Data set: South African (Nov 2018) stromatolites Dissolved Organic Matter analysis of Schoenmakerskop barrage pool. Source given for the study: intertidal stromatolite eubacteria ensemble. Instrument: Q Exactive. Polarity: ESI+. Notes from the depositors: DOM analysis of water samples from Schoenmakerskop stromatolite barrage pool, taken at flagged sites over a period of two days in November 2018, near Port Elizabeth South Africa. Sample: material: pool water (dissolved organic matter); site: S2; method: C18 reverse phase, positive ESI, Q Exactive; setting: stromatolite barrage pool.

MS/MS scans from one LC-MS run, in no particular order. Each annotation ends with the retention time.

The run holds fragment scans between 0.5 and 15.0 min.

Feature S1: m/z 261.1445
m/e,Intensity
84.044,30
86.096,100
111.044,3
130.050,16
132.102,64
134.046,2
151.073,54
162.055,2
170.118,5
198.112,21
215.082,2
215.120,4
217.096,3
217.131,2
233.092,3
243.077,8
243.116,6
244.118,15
C11H21N2O5+; most likely C11H20N2O5 as [M+H]+. No structure assigned. Class: Carboxylic acids and derivatives. Estimated probability 0.98. Eluted at 2.5 min.
Assigned peaks: m/z 244.118 C11H18NO5+ (loss of NH3) | m/z 198.112 C10H16NO3+ (loss of CH5NO2) | m/z 170.118 C9H16NO2+ (loss of C2H5NO3) | m/z 132.102 C6H14NO2+ (loss of C5H7NO3) | m/z 130.050 C5H8NO3+ (loss of C6H13NO2) | m/z 86.096 C5H12N+ (loss of C6H9NO5) | m/z 84.044 C4H6NO+ (loss of C7H15NO4)
Candidates for C11H20N2O5 [M+H]+, with the chance of each: 0.30 gamma-Glutamylleucine, CC(C)CC(NC(=O)CCC(N)C(=O)O)C(=O)O | 0.11 gamma-Glu-Ile, CCC(C)C(NC(=O)CCC(N)C(=O)O)C(=O)O | 0.59 other

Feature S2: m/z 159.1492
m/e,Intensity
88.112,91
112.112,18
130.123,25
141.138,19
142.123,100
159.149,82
C8H19N2O+; most likely C8H18N2O as [M+H]+. No structure assigned. Estimated probability 0.99. Eluted at 3.1 min.
Assigned peaks: m/z 159.149 C8H19N2O+ precursor | m/z 142.123 C8H16NO+ (loss of NH3) | m/z 141.138 C8H17N2+ (loss of H2O) | m/z 130.123 C7H16NO+ (loss of CH3N) | m/z 112.112 C7H14N+ (loss of CH5NO) | m/z 88.112 C5H14N+ (loss of C3H5NO)
Candidates for C8H18N2O [M+H]+, with the chance of each: 0.22 3-amino-N-pentylpropanamide, CCCCCNC(=O)CCN | 0.78 other

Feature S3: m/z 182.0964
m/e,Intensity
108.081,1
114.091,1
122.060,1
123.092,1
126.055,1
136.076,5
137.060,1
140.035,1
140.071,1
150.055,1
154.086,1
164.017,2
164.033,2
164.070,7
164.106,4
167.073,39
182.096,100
C13H12N+; most likely C13H11N as [M+H]+. No structure assigned. Class: Indoles and derivatives. Estimated probability 0.91. Eluted at 3.3 min.
Assigned peaks: m/z 182.096 C13H12N+ precursor | m/z 167.073 C12H9N+•

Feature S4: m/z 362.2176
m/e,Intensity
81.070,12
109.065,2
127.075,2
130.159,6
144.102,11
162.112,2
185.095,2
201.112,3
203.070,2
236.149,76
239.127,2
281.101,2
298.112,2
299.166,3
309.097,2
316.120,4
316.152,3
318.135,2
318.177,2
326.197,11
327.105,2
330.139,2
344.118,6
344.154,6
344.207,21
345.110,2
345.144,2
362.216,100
C17H32NO7+ fits the precursor and fragments; [M+H]+ of C17H31NO7. Structure not assigned. Eluted at 3.2 min.
Assigned peaks: m/z 362.216 C17H32NO7+ precursor | m/z 344.207 C17H30NO6+ (loss of H2O) | m/z 326.197 C17H28NO5+ (loss of 2 H2O) | m/z 236.149 C10H22NO5+ (loss of C7H10O2) | m/z 201.112 C10H17O4+ (loss of C7H15NO3) | m/z 144.102 C7H14NO2+ | m/z 130.159 C8H20N+ | m/z 81.070 C6H9+

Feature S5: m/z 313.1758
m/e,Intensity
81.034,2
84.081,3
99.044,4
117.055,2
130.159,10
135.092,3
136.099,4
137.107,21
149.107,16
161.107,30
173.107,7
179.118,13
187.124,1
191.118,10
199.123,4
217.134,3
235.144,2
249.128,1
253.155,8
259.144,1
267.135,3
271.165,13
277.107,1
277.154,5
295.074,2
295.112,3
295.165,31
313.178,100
C15H25N2O5+; most likely C15H24N2O5 as [M+H]+. No structure assigned. Class: Benzene and substituted derivatives. Estimated probability 0.99. Eluted at 3.2 min.
Assigned peaks: m/z 313.178 C15H25N2O5+ precursor | m/z 295.165 C15H23N2O4+ (loss of H2O) | m/z 277.154 C15H21N2O3+ (loss of 2 H2O) | m/z 271.165 C13H23N2O4+ (loss of C2H2O) | m/z 259.144 C15H19N2O2+ (loss of 3 H2O) | m/z 253.155 C13H21N2O3+ (loss of C2H4O2) | m/z 235.144 C13H19N2O2+ (loss of C2H6O3) | m/z 217.134 C13H17N2O+ (loss of C2H8O4) | m/z 199.123 C13H15N2+ (loss of C2H10O5) | m/z 191.118 C11H15N2O+ (loss of C4H10O4) | m/z 187.124 C12H15N2+ (loss of C3H10O5) | m/z 179.118 C10H15N2O+ (loss of C5H10O4) | m/z 161.107 C10H13N2+ (loss of C5H12O5) | m/z 149.107 C9H13N2+ (loss of C6H12O5) | m/z 137.107 C8H13N2+ (loss of C7H12O5) | m/z 136.099 C8H12N2+• | m/z 135.092 C8H11N2+ (loss of C7H14O5) | m/z 130.159 C8H20N+ (loss of C7H5NO5) | m/z 117.055 C5H9O3+ (loss of C10H16N2O2) | m/z 99.044 C5H7O2+ | m/z 84.081 C5H10N+ | m/z 81.034 C5H5O+
Candidates for C15H24N2O5 [M+H]+, with the chance of each: 0.21 CC(=O)Nc1cc(C)c(C)cc1NCC(O)C(O)C(O)CO (in silico) | 0.79 other

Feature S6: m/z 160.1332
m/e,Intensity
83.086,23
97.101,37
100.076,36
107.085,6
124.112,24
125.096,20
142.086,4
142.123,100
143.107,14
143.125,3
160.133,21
Composition C8H18NO2+; not identified further. Class: Carboxylic acids and derivatives. Estimated probability 1.00. Eluted at 2.9 min.
Assigned peaks: m/z 160.133 C8H18NO2+ precursor | m/z 143.107 C8H15O2+ (loss of NH3) | m/z 142.123 C8H16NO+ (loss of H2O) | m/z 125.096 C8H13O+ (loss of H2O + NH3) | m/z 124.112 C8H14N+ (loss of 2 H2O) | m/z 107.085 C8H11+ (loss of 2 H2O + NH3) | m/z 100.076 C5H10NO+ (loss of C3H8O) | m/z 97.101 C7H13+ (loss of CH5NO2) | m/z 83.086 C6H11+ (loss of C2H7NO2)

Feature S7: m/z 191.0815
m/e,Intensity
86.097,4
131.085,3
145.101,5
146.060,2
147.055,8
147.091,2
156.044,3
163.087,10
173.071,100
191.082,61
C10H11N2O2+; most likely C10H10N2O2 as [M+H]+. No structure assigned. Estimated probability 0.91. Eluted at 3.7 min.
Assigned peaks: m/z 191.082 C10H11N2O2+ precursor | m/z 173.071 C10H9N2O+ (loss of H2O) | m/z 163.087 C9H11N2O+ (loss of CO) | m/z 147.055 C8H7N2O+ (loss of C2H4O)
Candidates for C10H10N2O2 [M+H]+, with the chance of each: 0.12 2-[(1S)-1-hydroxyethyl]-1H-quinazolin-4-one, CC(O)c1nc(O)c2ccccc2n1 | 0.06 O=c1[nH]c2cccc3c2n1CCC3O | 0.04 2-hydroxy-2,3-dihydro-1H-pyrazolo[1,2-a]indazol-5-one, O=c1c2ccccc2n2n1CC(O)C2 | 0.78 other

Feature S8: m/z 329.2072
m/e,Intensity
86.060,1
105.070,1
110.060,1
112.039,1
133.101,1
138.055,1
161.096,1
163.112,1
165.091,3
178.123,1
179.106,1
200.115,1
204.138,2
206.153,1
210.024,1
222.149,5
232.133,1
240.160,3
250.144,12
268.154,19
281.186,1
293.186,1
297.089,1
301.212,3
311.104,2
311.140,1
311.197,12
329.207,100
Ion formula probably C16H29N2O5+. Estimated probability 0.63. Eluted at 3.8 min.
Assigned peaks: m/z 329.207 C16H29N2O5+ precursor | m/z 311.197 C16H27N2O4+ (loss of H2O) | m/z 301.212 C15H29N2O4+ (loss of CO) | m/z 293.186 C16H25N2O3+ (loss of 2 H2O) | m/z 281.186 C15H25N2O3+ (loss of CH4O2) | m/z 268.154 C14H22NO4+ (loss of C2H7NO) | m/z 250.144 C14H20NO3+ (loss of C2H9NO2) | m/z 240.160 C13H22NO3+ (loss of C3H7NO2) | m/z 232.133 C14H18NO2+ (loss of C2H11NO3) | m/z 222.149 C13H20NO2+ (loss of C3H9NO3) | m/z 206.153 C13H20NO+ (loss of C3H9NO4) | m/z 204.138 C13H18NO+ (loss of C3H11NO4) | m/z 179.106 C11H15O2+ (loss of C5H14N2O3) | m/z 178.123 C11H16NO+ (loss of C5H13NO4) | m/z 165.091 C10H13O2+ (loss of C6H16N2O3) | m/z 163.112 C11H15O+ (loss of C5H14N2O4) | m/z 161.096 C11H13O+ (loss of C5H16N2O4) | m/z 138.055 C7H8NO2+ (loss of C9H21NO3) | m/z 133.101 C10H13+ (loss of C6H16N2O5) | m/z 112.039 C5H6NO2+ | m/z 110.060 C6H8NO+ | m/z 86.060 C4H8NO+

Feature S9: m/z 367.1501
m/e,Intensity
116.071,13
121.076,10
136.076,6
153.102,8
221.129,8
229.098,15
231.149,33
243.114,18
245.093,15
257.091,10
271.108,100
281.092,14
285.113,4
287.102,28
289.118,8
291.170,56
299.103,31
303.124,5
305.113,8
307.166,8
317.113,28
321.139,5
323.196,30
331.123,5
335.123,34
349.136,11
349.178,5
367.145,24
C17H23N2O7+; most likely C17H22N2O7 as [M+H]+. No structure assigned. Estimated probability 0.92. Eluted at 3.4 min.
Assigned peaks: m/z 335.123 C16H19N2O6+ (loss of CH4O) | m/z 317.113 C16H17N2O5+ (loss of CH6O2) | m/z 305.113 C15H17N2O5+ (loss of C2H6O2) | m/z 299.103 C16H15N2O4+ (loss of CH8O3) | m/z 289.118 C15H17N2O4+ (loss of C2H6O3) | m/z 287.102 C15H15N2O4+ (loss of C2H8O3) | m/z 281.092 C16H13N2O3+ (loss of CH10O4) | m/z 271.108 C15H15N2O3+ (loss of C2H8O4) | m/z 257.091 C14H13N2O3+ (loss of C3H10O4) | m/z 231.149 C14H19N2O+ (loss of C3H4O6) | m/z 221.129 C12H17N2O2+ (loss of C5H6O5) | m/z 153.102 C8H13N2O+ | m/z 136.076 C8H10NO+ | m/z 121.076 C7H9N2+ | m/z 116.071 C5H10NO2+

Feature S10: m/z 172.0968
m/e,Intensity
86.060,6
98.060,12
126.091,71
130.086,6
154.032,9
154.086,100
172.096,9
C8H14NO3+; most likely C8H13NO3 as [M+H]+. No structure assigned. Estimated probability 0.98. Eluted at 2.5 min.
Assigned peaks: m/z 172.096 C8H14NO3+ precursor | m/z 154.086 C8H12NO2+ (loss of H2O) | m/z 130.086 C6H12NO2+ (loss of C2H2O) | m/z 126.091 C7H12NO+ (loss of CH2O2) | m/z 98.060 C5H8NO+ (loss of C3H6O2) | m/z 86.060 C4H8NO+ (loss of C4H6O2)
Candidates for C8H13NO3 [M+H]+, with the chance of each: 0.17 4-oxo-4-pyrrolidin-1-ylbutanoic acid, O=C(O)CCC(=O)N1CCCC1 | 0.04 4-(2-oxopyrrolidin-1-yl)butanoic acid, O=C(O)CCCN1CCCC1=O | 0.79 other

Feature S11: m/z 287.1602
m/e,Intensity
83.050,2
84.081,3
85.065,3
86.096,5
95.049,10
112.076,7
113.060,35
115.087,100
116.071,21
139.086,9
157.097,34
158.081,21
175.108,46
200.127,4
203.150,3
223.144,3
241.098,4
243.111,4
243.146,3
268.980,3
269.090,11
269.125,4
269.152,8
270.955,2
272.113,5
C13H23N2O5+; most likely C13H22N2O5 as [M+H]+. No structure assigned. Class: Carboxylic acids and derivatives. Estimated probability 0.97. Eluted at 2.9 min.
Assigned peaks: m/z 175.108 C7H15N2O3+ (loss of C6H8O2) | m/z 158.081 C7H12NO3+ (loss of C6H11NO2) | m/z 157.097 C7H13N2O2+ (loss of C6H10O3) | m/z 139.086 C7H11N2O+ (loss of C6H12O4) | m/z 116.071 C5H10NO2+ (loss of C8H13NO3) | m/z 115.087 C5H11N2O+ (loss of C8H12O4) | m/z 113.060 C6H9O2+ (loss of C7H14N2O3) | m/z 112.076 C6H10NO+ (loss of C7H13NO4) | m/z 95.049 C6H7O+ (loss of C7H16N2O4) | m/z 86.096 C5H12N+
Candidates for C13H22N2O5 [M+H]+, with the chance of each: 0.16 CC(=O)NC(CCCNC(=O)C=C(C)CCO)C(=O)O (in silico) | 0.03 CC(=O)CCCC(=O)NCCCC(NC(C)=O)C(=O)O (in silico) | 0.81 other

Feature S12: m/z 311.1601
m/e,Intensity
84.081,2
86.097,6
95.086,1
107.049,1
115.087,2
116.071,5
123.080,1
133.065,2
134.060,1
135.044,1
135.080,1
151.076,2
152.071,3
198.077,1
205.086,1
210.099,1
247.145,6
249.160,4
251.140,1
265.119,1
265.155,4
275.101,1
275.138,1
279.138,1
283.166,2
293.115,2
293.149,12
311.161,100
Ion formula probably C15H23N2O5+. Estimated probability 0.76. Eluted at 2.8 min.
Assigned peaks: m/z 311.161 C15H23N2O5+ precursor | m/z 293.149 C15H21N2O4+ (loss of H2O) | m/z 275.138 C15H19N2O3+ (loss of 2 H2O) | m/z 265.155 C14H21N2O3+ (loss of CH2O2) | m/z 265.119 C13H17N2O4+ (loss of C2H6O) | m/z 249.160 C14H21N2O2+ (loss of CH2O3) | m/z 247.145 C14H19N2O2+ (loss of CH2O2 + H2O) | m/z 205.086 C12H13O3+ (loss of C3H10N2O2) | m/z 198.077 C9H12NO4+ (loss of C6H11NO) | m/z 152.071 C8H10NO2+ (loss of C7H13NO3) | m/z 151.076 C9H11O2+ (loss of C6H12N2O3) | m/z 135.080 C9H11O+ (loss of C6H12N2O4) | m/z 135.044 C8H7O2+ (loss of C7H16N2O3) | m/z 134.060 C8H8NO+ (loss of C7H15NO4) | m/z 133.065 C9H9O+ (loss of C6H14N2O4) | m/z 123.080 C8H11O+ (loss of C7H12N2O4) | m/z 116.071 C5H10NO2+ (loss of C10H13NO3) | m/z 115.087 C5H11N2O+ (loss of C10H12O4) | m/z 107.049 C7H7O+ | m/z 95.086 C7H11+ | m/z 86.097 C5H12N+ | m/z 84.081 C5H10N+

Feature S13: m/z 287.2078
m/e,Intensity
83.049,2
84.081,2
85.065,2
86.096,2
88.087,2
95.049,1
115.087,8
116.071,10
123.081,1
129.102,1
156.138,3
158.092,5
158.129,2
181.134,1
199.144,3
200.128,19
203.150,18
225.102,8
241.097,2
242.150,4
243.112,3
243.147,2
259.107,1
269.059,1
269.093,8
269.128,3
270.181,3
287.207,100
C13H27N4O3+; most likely C13H26N4O3 as [M+H]+. No structure assigned. Class: Carboxylic acids and derivatives. Estimated probability 0.87. Eluted at 3.0 min.
Assigned peaks: m/z 287.207 C13H27N4O3+ precursor | m/z 270.181 C13H24N3O3+ (loss of NH3) | m/z 242.150 C11H20N3O3+ (loss of C2H7N) | m/z 203.150 C8H19N4O2+ (loss of C5H8O) | m/z 200.128 C10H18NO3+ (loss of C3H9N3) | m/z 199.144 C10H19N2O2+ (loss of C3H8N2O) | m/z 181.134 C10H17N2O+ (loss of C3H10N2O2) | m/z 158.129 C7H16N3O+ (loss of C6H11NO2) | m/z 158.092 C6H12N3O2+ (loss of C7H15NO) | m/z 156.138 C9H18NO+ (loss of C4H9N3O2) | m/z 129.102 C6H13N2O+ (loss of C7H14N2O2) | m/z 123.081 C8H11O+ (loss of C5H16N4O2) | m/z 116.071 C5H10NO2+ (loss of C8H17N3O) | m/z 115.087 C5H11N2O+ (loss of C8H16N2O2) | m/z 95.049 C6H7O+ (loss of C7H20N4O2) | m/z 88.087 C3H10N3+ (loss of C10H17NO3) | m/z 86.096 C5H12N+ | m/z 85.065 C5H9O+ | m/z 84.081 C5H10N+ | m/z 83.049 C5H7O+

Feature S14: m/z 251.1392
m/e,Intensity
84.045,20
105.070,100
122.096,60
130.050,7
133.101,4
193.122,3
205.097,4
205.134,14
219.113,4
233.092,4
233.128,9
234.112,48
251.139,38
C13H19N2O3+; most likely C13H18N2O3 as [M+H]+. No structure assigned. Class: Carboxylic acids and derivatives. Estimated probability 0.97. Eluted at 3.6 min.
Assigned peaks: m/z 251.139 C13H19N2O3+ precursor | m/z 234.112 C13H16NO3+ (loss of NH3) | m/z 233.128 C13H17N2O2+ (loss of H2O) | m/z 205.134 C12H17N2O+ (loss of CH2O2) | m/z 130.050 C5H8NO3+ (loss of C8H11N) | m/z 122.096 C8H12N+ (loss of C5H7NO3) | m/z 105.070 C8H9+ (loss of C5H10N2O3) | m/z 84.045 C4H6NO+ (loss of C9H13NO2)
Candidates for C13H18N2O3 [M+H]+, with the chance of each: 0.23 2-amino-5-oxo-5-(2-phenylethylamino)pentanoic acid, NC(CCC(=O)NCCc1ccccc1)C(=O)O (in silico) | 0.77 other

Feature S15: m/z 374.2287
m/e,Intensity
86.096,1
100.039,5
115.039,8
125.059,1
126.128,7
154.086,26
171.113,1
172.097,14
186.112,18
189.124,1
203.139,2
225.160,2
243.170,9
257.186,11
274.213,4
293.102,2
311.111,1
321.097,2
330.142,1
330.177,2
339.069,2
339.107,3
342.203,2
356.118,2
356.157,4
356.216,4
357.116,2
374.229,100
C17H32N3O6+; most likely C17H31N3O6 as [M+H]+. No structure assigned. Estimated probability 0.98. Eluted at 2.3 min.
Assigned peaks: m/z 374.229 C17H32N3O6+ precursor | m/z 342.203 C16H28N3O5+ (loss of CH4O) | m/z 274.213 C13H28N3O3+ (loss of C4H4O3) | m/z 257.186 C13H25N2O3+ (loss of C4H7NO3) | m/z 243.170 C12H23N2O3+ (loss of C5H9NO3) | m/z 225.160 C12H21N2O2+ (loss of C5H11NO4) | m/z 203.139 C9H19N2O3+ (loss of C8H13NO3) | m/z 189.124 C8H17N2O3+ (loss of C9H15NO3) | m/z 186.112 C9H16NO3+ (loss of C8H16N2O3) | m/z 172.097 C8H14NO3+ | m/z 171.113 C8H15N2O2+ | m/z 154.086 C8H12NO2+ | m/z 126.128 C8H16N+ | m/z 125.059 C7H9O2+ | m/z 115.039 C5H7O3+ | m/z 100.039 C4H6NO2+ | m/z 86.096 C5H12N+

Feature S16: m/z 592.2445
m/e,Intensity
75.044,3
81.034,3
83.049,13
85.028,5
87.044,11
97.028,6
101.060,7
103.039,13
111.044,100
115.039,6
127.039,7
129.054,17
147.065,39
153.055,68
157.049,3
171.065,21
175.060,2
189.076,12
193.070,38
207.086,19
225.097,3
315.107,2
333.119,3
C22H42NO17+; most likely C22H38O17 as [M+NH4]+. No structure assigned. Estimated probability 0.95. Eluted at 2.7 min.
Assigned peaks: m/z 207.086 C8H15O6+ | m/z 193.070 C7H13O6+ | m/z 189.076 C8H13O5+ | m/z 171.065 C8H11O4+ | m/z 153.055 C8H9O3+ | m/z 147.065 C6H11O4+ | m/z 129.054 C6H9O3+ | m/z 127.039 C6H7O3+ | m/z 115.039 C5H7O3+ | m/z 111.044 C6H7O2+ | m/z 103.039 C4H7O3+ | m/z 101.060 C5H9O2+ | m/z 97.028 C5H5O2+ | m/z 87.044 C4H7O2+ | m/z 85.028 C4H5O2+ | m/z 83.049 C5H7O+

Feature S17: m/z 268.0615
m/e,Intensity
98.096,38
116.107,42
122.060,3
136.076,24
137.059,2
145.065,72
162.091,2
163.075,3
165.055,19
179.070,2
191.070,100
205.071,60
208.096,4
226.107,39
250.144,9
Best formula C10H12F3NO2S as [M+H]+; not identified further. Eluted at 3.4 min.
Assigned peaks: m/z 205.071 C9H10F3NO+• | m/z 191.070 C9H13F2S+ (loss of CFNO2) | m/z 165.055 C7H11F2S+ (loss of C3H2FNO2) | m/z 145.065 C10H9O+ (loss of H4F3NOS) | m/z 136.076 C8H10NO+ (loss of C2H3F3OS) | m/z 98.096 C6H12N+ (loss of C4HF3O2S)

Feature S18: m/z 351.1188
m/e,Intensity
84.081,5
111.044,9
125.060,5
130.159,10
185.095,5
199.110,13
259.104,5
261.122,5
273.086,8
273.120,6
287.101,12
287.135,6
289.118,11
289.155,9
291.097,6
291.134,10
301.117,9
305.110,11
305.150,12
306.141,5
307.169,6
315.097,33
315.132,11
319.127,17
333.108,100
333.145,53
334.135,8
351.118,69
Composition C16H19N2O7+; not identified further. Estimated probability 0.90. Eluted at 3.2 min.
Assigned peaks: m/z 351.118 C16H19N2O7+ precursor | m/z 333.108 C16H17N2O6+ (loss of H2O) | m/z 315.097 C16H15N2O5+ (loss of 2 H2O) | m/z 291.097 C14H15N2O5+ (loss of C2H4O2) | m/z 289.118 C15H17N2O4+ (loss of CH2O3) | m/z 287.101 C12H17NO7+• | m/z 273.086 C14H13N2O4+ (loss of C2H6O3) | m/z 185.095 C13H13O+ (loss of C3H6N2O6) | m/z 125.060 C7H9O2+ | m/z 111.044 C6H7O2+ | m/z 84.081 C5H10N+

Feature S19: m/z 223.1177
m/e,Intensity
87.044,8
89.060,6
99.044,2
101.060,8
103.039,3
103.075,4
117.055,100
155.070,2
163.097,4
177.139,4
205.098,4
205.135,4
C9H19O6+; most likely C9H18O6 as [M+H]+. No structure assigned. Class: Carboxylic acids and derivatives. Estimated probability 0.96. Eluted at 2.9 min.
Assigned peaks: m/z 117.055 C5H9O3+ (loss of C4H10O3) | m/z 101.060 C5H9O2+ (loss of C4H10O4) | m/z 89.060 C4H9O2+ (loss of C5H10O4) | m/z 87.044 C4H7O2+ (loss of C5H12O4)
Candidates for C9H18O6 [M+H]+, with the chance of each: 0.22 methyl 2-[2-[2-(2-hydroxyethoxy)ethoxy]ethoxy]acetate, COC(=O)COCCOCCOCCO | 0.12 2-[2-(2-hydroxyethoxy)ethoxy]ethyl 2-methoxyacetate, COCC(=O)OCCOCCOCCO | 0.66 other

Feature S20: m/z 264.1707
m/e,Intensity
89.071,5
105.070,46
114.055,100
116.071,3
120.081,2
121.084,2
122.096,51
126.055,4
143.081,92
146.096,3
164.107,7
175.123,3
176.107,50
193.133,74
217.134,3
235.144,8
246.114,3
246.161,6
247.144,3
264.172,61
C14H22N3O2+; most likely C14H21N3O2 as [M+H]+. No structure assigned. Estimated probability 0.99. Eluted at 3.7 min.
Assigned peaks: m/z 264.172 C14H22N3O2+ precursor | m/z 235.144 C13H19N2O2+ (loss of CH3N) | m/z 193.133 C11H17N2O+ (loss of C3H5NO) | m/z 176.107 C11H14NO+ (loss of C3H8N2O) | m/z 164.107 C10H14NO+ (loss of C4H8N2O) | m/z 143.081 C6H11N2O2+ (loss of C8H11N) | m/z 122.096 C8H12N+ (loss of C6H10N2O2) | m/z 114.055 C5H8NO2+ (loss of C9H14N2) | m/z 105.070 C8H9+ (loss of C6H13N3O2) | m/z 89.071 C3H9N2O+ (loss of C11H13NO)

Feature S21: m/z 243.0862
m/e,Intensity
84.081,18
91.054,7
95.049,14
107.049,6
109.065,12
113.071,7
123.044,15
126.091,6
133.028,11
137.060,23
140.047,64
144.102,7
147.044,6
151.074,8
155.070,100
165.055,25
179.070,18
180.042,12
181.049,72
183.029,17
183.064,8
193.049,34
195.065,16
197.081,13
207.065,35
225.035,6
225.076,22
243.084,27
C11H15O6+ fits the precursor and fragments; [M+H]+ of C11H14O6. Structure not assigned. Eluted at 2.8 min.
Assigned peaks: m/z 243.084 C11H15O6+ precursor | m/z 225.076 C11H13O5+ (loss of H2O) | m/z 207.065 C11H11O4+ (loss of 2 H2O) | m/z 197.081 C10H13O4+ (loss of CH2O2) | m/z 195.065 C10H11O4+ (loss of CH4O2) | m/z 193.049 C10H9O4+ (loss of CH6O2) | m/z 183.064 C9H11O4+ (loss of C2H4O2) | m/z 183.029 C8H7O5+ (loss of C3H8O) | m/z 181.049 C9H9O4+ (loss of C2H6O2) | m/z 180.042 C9H8O4+• | m/z 179.070 C10H11O3+ (loss of CH2O2 + H2O) | m/z 165.055 C9H9O3+ (loss of C2H6O3) | m/z 155.070 C8H11O3+ (loss of C3H4O3) | m/z 151.074 C9H11O2+ (loss of C2H4O4) | m/z 147.044 C9H7O2+ (loss of C2H8O4) | m/z 140.047 C7H8O3+• | m/z 137.060 C8H9O2+ (loss of C3H6O4) | m/z 133.028 C8H5O2+ (loss of C3H10O4) | m/z 123.044 C7H7O2+ (loss of C4H8O4) | m/z 109.065 C7H9O+ (loss of C4H6O5) | m/z 107.049 C7H7O+ (loss of C4H8O5) | m/z 95.049 C6H7O+ (loss of C5H8O5) | m/z 91.054 C7H7+ (loss of C4H8O6)
